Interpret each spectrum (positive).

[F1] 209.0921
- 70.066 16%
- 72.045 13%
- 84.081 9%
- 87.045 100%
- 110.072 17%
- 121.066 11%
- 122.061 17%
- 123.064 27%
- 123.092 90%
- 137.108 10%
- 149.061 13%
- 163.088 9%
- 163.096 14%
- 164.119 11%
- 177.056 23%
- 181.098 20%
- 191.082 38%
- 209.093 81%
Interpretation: The ion is C10H13N2O3+. (p = 0.91). Energy setting: 30.
Peak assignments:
209.093 precursor
191.082 C10H11N2O2+ (loss of H2O)
181.098 C9H13N2O2+ (loss of CO)
163.088 C9H11N2O+ (loss of CH2O2)
149.061 C9H9O2+ (loss of CH4N2O)
137.108 C8H13N2+ (loss of C2O3)
123.092 C7H11N2+ (loss of C3H2O3)
122.061 C7H8NO+ (loss of C3H5NO2)
121.066 C8H9O+ (loss of C2H4N2O2)
87.045 C4H7O2+
84.081 C5H10N+
72.045 C3H6NO+
70.066 C4H8N+

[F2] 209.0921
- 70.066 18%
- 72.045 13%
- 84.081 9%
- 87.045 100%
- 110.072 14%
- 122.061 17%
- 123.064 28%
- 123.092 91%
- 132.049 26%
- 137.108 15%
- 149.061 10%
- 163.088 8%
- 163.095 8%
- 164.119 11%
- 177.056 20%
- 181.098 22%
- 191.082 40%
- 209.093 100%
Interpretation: The ion is C10H13N2O3+. (p = 0.91). Energy setting: 30.
Peak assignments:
209.093 precursor
191.082 C10H11N2O2+ (loss of H2O)
181.098 C9H13N2O2+ (loss of CO)
163.088 C9H11N2O+ (loss of CH2O2)
149.061 C9H9O2+ (loss of CH4N2O)
137.108 C8H13N2+ (loss of C2O3)
123.092 C7H11N2+ (loss of C3H2O3)
122.061 C7H8NO+ (loss of C3H5NO2)
87.045 C4H7O2+
84.081 C5H10N+
72.045 C3H6NO+
70.066 C4H8N+

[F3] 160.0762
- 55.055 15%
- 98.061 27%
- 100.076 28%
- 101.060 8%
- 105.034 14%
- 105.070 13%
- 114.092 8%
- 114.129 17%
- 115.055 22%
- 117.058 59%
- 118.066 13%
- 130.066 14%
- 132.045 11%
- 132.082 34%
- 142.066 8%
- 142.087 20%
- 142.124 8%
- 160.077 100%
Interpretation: Best ion formula, uncertain: C10H10NO+. (p = 0.81). Energy setting: 50.
Peak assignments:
160.077 precursor
142.066 C10H8N+ (loss of H2O)
132.082 C9H10N+ (loss of CO)
132.045 C8H6NO+ (loss of C2H4)
130.066 C9H8N+ (loss of CH2O)
118.066 C8H8N+ (loss of C2H2O)
117.058 C8H7N+•
115.055 C9H7+ (loss of CH3NO)
105.070 C8H9+ (loss of C2HNO)
105.034 C7H5O+ (loss of C3H5N)
55.055 C4H7+

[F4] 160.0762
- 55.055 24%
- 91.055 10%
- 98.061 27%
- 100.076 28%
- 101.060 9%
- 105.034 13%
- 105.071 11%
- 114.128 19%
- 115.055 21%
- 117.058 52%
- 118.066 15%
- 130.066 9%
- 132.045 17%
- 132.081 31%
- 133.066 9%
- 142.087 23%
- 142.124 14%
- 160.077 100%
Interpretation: Best ion formula, uncertain: C10H10NO+. (p = 0.81). Energy setting: 50.
Peak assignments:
160.077 precursor
133.066 C9H9O+ (loss of HCN)
132.081 C9H10N+ (loss of CO)
132.045 C8H6NO+ (loss of C2H4)
130.066 C9H8N+ (loss of CH2O)
118.066 C8H8N+ (loss of C2H2O)
117.058 C8H7N+•
115.055 C9H7+ (loss of CH3NO)
105.071 C8H9+ (loss of C2HNO)
105.034 C7H5O+ (loss of C3H5N)
91.055 C7H7+ (loss of C3H3NO)
55.055 C4H7+

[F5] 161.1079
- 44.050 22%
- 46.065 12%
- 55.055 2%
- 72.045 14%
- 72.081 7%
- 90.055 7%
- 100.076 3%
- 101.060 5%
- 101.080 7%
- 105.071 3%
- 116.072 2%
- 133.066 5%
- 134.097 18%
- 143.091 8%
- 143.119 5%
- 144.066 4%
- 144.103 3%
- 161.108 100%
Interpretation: The ion is C10H13N2+. (p = 0.91). Energy setting: 20.
Peak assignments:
161.108 precursor
134.097 C9H12N+ (loss of HCN)
105.071 C8H9+ (loss of C2H4N2)
72.081 C4H10N+ (loss of C6H3N)
55.055 C4H7+
46.065 C2H8N+
44.050 C2H6N+

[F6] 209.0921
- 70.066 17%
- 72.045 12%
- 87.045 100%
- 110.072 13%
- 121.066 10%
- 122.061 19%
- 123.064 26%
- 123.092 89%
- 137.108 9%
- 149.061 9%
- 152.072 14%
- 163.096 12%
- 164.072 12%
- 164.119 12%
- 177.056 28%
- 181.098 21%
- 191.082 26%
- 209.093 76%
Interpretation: The ion is C10H13N2O3+. (p = 0.91). Energy setting: 30.
Peak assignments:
209.093 precursor
191.082 C10H11N2O2+ (loss of H2O)
181.098 C9H13N2O2+ (loss of CO)
164.072 C9H10NO2+ (loss of CH3NO)
152.072 C8H10NO2+ (loss of C2H3NO)
149.061 C9H9O2+ (loss of CH4N2O)
137.108 C8H13N2+ (loss of C2O3)
123.092 C7H11N2+ (loss of C3H2O3)
122.061 C7H8NO+ (loss of C3H5NO2)
121.066 C8H9O+ (loss of C2H4N2O2)
87.045 C4H7O2+
72.045 C3H6NO+
70.066 C4H8N+

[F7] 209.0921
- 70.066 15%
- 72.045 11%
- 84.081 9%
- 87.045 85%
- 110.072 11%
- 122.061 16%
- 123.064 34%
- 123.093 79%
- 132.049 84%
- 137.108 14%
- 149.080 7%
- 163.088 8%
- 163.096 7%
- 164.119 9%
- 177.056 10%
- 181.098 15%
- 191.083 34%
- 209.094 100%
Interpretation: The ion is C10H13N2O3+. (p = 0.91). Energy setting: 30.
Peak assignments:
209.094 precursor
191.083 C10H11N2O2+ (loss of H2O)
181.098 C9H13N2O2+ (loss of CO)
163.088 C9H11N2O+ (loss of CH2O2)
137.108 C8H13N2+ (loss of C2O3)
123.093 C7H11N2+ (loss of C3H2O3)
122.061 C7H8NO+ (loss of C3H5NO2)
87.045 C4H7O2+
84.081 C5H10N+
72.045 C3H6NO+
70.066 C4H8N+

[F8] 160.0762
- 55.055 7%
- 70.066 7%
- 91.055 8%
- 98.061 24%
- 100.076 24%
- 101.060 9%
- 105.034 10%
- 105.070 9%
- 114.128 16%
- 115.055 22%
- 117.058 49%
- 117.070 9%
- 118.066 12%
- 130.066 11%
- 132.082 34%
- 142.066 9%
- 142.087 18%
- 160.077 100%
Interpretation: Best ion formula, uncertain: C10H10NO+. (p = 0.81). Energy setting: 50.
Peak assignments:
160.077 precursor
142.066 C10H8N+ (loss of H2O)
132.082 C9H10N+ (loss of CO)
130.066 C9H8N+ (loss of CH2O)
118.066 C8H8N+ (loss of C2H2O)
117.070 C9H9+ (loss of HNCO)
117.058 C8H7N+•
115.055 C9H7+ (loss of CH3NO)
105.070 C8H9+ (loss of C2HNO)
105.034 C7H5O+ (loss of C3H5N)
91.055 C7H7+ (loss of C3H3NO)
55.055 C4H7+

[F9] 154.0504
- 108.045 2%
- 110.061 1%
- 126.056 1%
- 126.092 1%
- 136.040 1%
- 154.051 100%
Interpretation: The ion is C7H8NO3+. (p = 1.00). Energy setting: 40.
Ranked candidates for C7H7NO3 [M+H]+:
5-Aminosalicylic acid, Nc1ccc(O)c(C(=O)O)c1: 20%
1-Methyl-6-oxo-1,6-dihydropyridine-3-carboxylic acid, Cn1cc(C(=O)O)ccc1=O: 8%
5-hydroxy-6-methylpyridine-3-carboxylic acid, Cc1ncc(C(=O)O)cc1O: 3%
3-amino-4-hydroxybenzoic acid, Nc1cc(C(=O)O)ccc1O: 3%
none of these: 66%
Peak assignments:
154.051 precursor
136.040 C7H6NO2+ (loss of H2O)
126.056 C6H8NO2+ (loss of CO)
110.061 C6H8NO+ (loss of CO2)
108.045 C6H6NO+ (loss of CH2O2)

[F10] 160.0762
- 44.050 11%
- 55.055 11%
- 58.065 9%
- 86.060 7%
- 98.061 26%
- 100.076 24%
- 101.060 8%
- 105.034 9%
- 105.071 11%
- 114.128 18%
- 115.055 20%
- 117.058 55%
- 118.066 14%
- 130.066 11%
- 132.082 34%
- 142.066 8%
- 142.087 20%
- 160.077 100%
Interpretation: Best ion formula, uncertain: C10H10NO+. (p = 0.81). Energy setting: 50.
Peak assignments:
160.077 precursor
142.066 C10H8N+ (loss of H2O)
132.082 C9H10N+ (loss of CO)
130.066 C9H8N+ (loss of CH2O)
118.066 C8H8N+ (loss of C2H2O)
117.058 C8H7N+•
115.055 C9H7+ (loss of CH3NO)
105.071 C8H9+ (loss of C2HNO)
105.034 C7H5O+ (loss of C3H5N)
55.055 C4H7+
44.050 C2H6N+

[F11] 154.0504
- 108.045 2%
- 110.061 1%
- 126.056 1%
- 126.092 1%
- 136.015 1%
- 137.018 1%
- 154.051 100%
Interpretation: The ion is C7H8NO3+. (p = 1.00). Energy setting: 40.
Ranked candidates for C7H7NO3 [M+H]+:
5-Aminosalicylic acid, Nc1ccc(O)c(C(=O)O)c1: 19%
1-Methyl-6-oxo-1,6-dihydropyridine-3-carboxylic acid, Cn1cc(C(=O)O)ccc1=O: 8%
5-hydroxy-6-methylpyridine-3-carboxylic acid, Cc1ncc(C(=O)O)cc1O: 3%
3-amino-4-hydroxybenzoic acid, Nc1cc(C(=O)O)ccc1O: 3%
none of these: 67%
Peak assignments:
154.051 precursor
126.056 C6H8NO2+ (loss of CO)
110.061 C6H8NO+ (loss of CO2)
108.045 C6H6NO+ (loss of CH2O2)

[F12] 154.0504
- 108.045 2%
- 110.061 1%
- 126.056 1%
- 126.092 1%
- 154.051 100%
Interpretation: The ion is C7H8NO3+. (p = 1.00). Energy setting: 40.
Ranked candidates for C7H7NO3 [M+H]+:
5-Aminosalicylic acid, Nc1ccc(O)c(C(=O)O)c1: 20%
1-Methyl-6-oxo-1,6-dihydropyridine-3-carboxylic acid, Cn1cc(C(=O)O)ccc1=O: 8%
5-hydroxy-6-methylpyridine-3-carboxylic acid, Cc1ncc(C(=O)O)cc1O: 3%
3-amino-4-hydroxybenzoic acid, Nc1cc(C(=O)O)ccc1O: 3%
none of these: 66%
Peak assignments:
154.051 precursor
126.056 C6H8NO2+ (loss of CO)
110.061 C6H8NO+ (loss of CO2)
108.045 C6H6NO+ (loss of CH2O2)

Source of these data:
Mass spectrometer: Thermo Orbitrap Exploris 480
Study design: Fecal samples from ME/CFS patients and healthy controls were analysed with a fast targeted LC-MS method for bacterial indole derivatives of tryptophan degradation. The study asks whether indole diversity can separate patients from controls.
Material: feces
Extract: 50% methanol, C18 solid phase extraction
Clinical group: ME/CFS patient
This injection: chromatography: Reversed phase; CORTECS UPLC T3 (50 x 2.1mm, 1.6um); condition: MECFS
Data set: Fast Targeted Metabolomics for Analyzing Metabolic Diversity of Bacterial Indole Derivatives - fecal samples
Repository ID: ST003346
